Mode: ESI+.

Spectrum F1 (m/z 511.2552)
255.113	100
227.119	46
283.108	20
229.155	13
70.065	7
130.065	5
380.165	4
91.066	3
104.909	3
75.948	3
C27H35N4O6+; most likely C27H34N4O6 as [M+H]+. No structure assigned. Elutes at 392 s.
Peak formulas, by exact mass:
  70.065 C4H8N+
  130.065 C9H8N+
  227.119 C14H15N2O+
  229.155 C11H21N2O3+
  255.113 C15H15N2O2+
  283.108 C16H15N2O3+
  380.165 C26H22NO2+

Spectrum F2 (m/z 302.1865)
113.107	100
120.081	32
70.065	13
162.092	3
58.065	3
C17H24N3O2+; most likely C17H23N3O2 as [M+H]+. No structure assigned. Elutes at 375 s.
Peak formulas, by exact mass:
  70.065 C4H8N+
  113.107 C6H13N2+
  120.081 C8H10N+

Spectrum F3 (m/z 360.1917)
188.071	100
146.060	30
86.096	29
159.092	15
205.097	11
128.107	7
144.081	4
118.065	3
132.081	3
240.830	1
C19H26N3O4+; most likely C19H25N3O4 as [M+H]+. No structure assigned. Elutes at 365 s.
Peak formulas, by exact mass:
  86.096 C5H12N+
  128.107 C7H14NO+
  144.081 C10H10N+
  146.060 C9H8NO+
  159.092 C10H11N2+
  188.071 C11H10NO2+
  205.097 C11H13N2O2+

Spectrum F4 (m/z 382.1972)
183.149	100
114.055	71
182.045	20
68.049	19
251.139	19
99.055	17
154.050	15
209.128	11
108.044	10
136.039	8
Ion C18H28N3O6+; neutral C18H27N3O6, RDBE 7; structure open. Elutes at 369 s.
Peak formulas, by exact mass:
  68.049 C4H6N+
  99.055 C4H7N2O+
  108.044 C6H6NO+
  114.055 C5H8NO2+
  136.039 C7H6NO2+
  154.050 C7H8NO3+
  182.045 C8H8NO4+
  183.149 C10H19N2O+
  209.128 C11H17N2O2+
  251.139 C13H19N2O3+

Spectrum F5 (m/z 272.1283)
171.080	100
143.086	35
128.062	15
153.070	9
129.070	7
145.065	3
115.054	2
The ion is C16H18NO3+. Elutes at 386 s.
Peak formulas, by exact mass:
  128.062 C10H8+•
  129.070 C10H9+
  143.086 C11H11+
  153.070 C12H9+
  171.080 C12H11O+

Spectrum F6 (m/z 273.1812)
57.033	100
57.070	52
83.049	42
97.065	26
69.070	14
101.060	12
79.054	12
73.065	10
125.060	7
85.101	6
Ion C13H25N2O4+; neutral C13H24N2O4, RDBE 3; structure open. Elutes at 376 s.
Peak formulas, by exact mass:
  57.033 C3H5O+
  57.070 C4H9+
  69.070 C5H9+
  73.065 C4H9O+
  79.054 C6H7+
  83.049 C5H7O+
  85.101 C6H13+
  97.065 C6H9O+
  101.060 C5H9O2+
  125.060 C7H9O2+

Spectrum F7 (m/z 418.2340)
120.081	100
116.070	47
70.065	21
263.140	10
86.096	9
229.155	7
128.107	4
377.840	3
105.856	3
C22H32N3O5+; most likely C22H31N3O5 as [M+H]+. No structure assigned. Elutes at 369 s.
Peak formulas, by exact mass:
  70.065 C4H8N+
  86.096 C5H12N+
  116.070 C5H10NO2+
  120.081 C8H10N+
  229.155 C11H21N2O3+
Structure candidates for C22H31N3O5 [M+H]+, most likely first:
  11% CCC(C)C(NC(C)=O)C(=O)NC(Cc1ccccc1)C(=O)N1CCCC1C(=O)O (in silico)
  10% CC(=O)NC(CC(C)C)C(=O)NC(Cc1ccccc1)C(=O)N1CCCC1C(=O)O (in silico)
  79% something else

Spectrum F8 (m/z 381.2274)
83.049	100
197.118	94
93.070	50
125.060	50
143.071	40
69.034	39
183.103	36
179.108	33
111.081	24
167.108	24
The ion is C21H33O6+. Elutes at 409 s.
Peak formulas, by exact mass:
  69.034 C4H5O+
  83.049 C5H7O+
  93.070 C7H9+
  111.081 C7H11O+
  125.060 C7H9O2+
  143.071 C7H11O3+

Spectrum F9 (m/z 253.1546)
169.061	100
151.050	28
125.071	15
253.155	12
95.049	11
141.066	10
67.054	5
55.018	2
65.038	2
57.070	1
C13H21N2O3+; most likely C13H20N2O3 as [M+H]+. No structure assigned. Elutes at 389 s.
Peak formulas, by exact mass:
  67.054 C5H7+
  95.049 C6H7O+
  125.071 C6H9N2O+
  141.066 C6H9N2O2+
  151.050 C7H7N2O2+
  169.061 C7H9N2O3+ (loss of C6H12)
  253.155 precursor

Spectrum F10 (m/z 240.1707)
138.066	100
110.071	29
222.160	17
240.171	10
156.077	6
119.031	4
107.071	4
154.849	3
C12H22N3O2+; most likely C12H21N3O2 as [M+H]+. No structure assigned. Elutes at 361 s.
Peak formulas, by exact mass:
  110.071 C5H8N3+
  138.066 C6H8N3O+
  156.077 C6H10N3O2+ (loss of C6H12)
  222.160 C12H20N3O+ (loss of H2O)
  240.171 precursor
Structure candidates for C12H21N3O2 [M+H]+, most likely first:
  13% Strepimidazole F, CC(C)(O)CCCCCC(=O)c1cnc(N)[nH]1
  4% Strepimidazole G, CC(CO)CCCCCC(=O)c1cnc(N)[nH]1
  83% something else

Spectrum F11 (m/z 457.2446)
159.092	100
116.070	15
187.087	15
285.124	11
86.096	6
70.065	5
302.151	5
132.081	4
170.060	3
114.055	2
C24H33N4O5+; most likely C24H32N4O5 as [M+H]+. No structure assigned. Likely class: Carboxylic acids and derivatives. Elutes at 377 s.
Peak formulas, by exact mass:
  70.065 C4H8N+
  86.096 C5H12N+
  116.070 C5H10NO2+
  159.092 C10H11N2+
  187.087 C11H11N2O+
  285.124 C16H17N2O3+

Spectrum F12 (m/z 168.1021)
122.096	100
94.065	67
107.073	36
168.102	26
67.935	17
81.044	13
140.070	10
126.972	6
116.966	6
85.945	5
C9H14NO2+; most likely C9H13NO2 as [M+H]+. No structure assigned. Elutes at 375 s.
Peak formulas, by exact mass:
  94.065 C6H8N+ (loss of C3H6O2)
  107.073 C7H9N+•
  122.096 C8H12N+ (loss of CH2O2)
  140.070 C7H10NO2+ (loss of C2H4)
  168.102 precursor

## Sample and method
Species: Amycolatopsis japonicum
Acquired on: Orbitrap ID-X
Preparation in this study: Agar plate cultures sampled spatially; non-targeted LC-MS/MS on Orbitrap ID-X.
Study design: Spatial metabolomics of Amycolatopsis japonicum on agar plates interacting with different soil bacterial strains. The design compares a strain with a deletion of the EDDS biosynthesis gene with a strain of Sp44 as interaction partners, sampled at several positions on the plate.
Sample: setting: agar plate
Study: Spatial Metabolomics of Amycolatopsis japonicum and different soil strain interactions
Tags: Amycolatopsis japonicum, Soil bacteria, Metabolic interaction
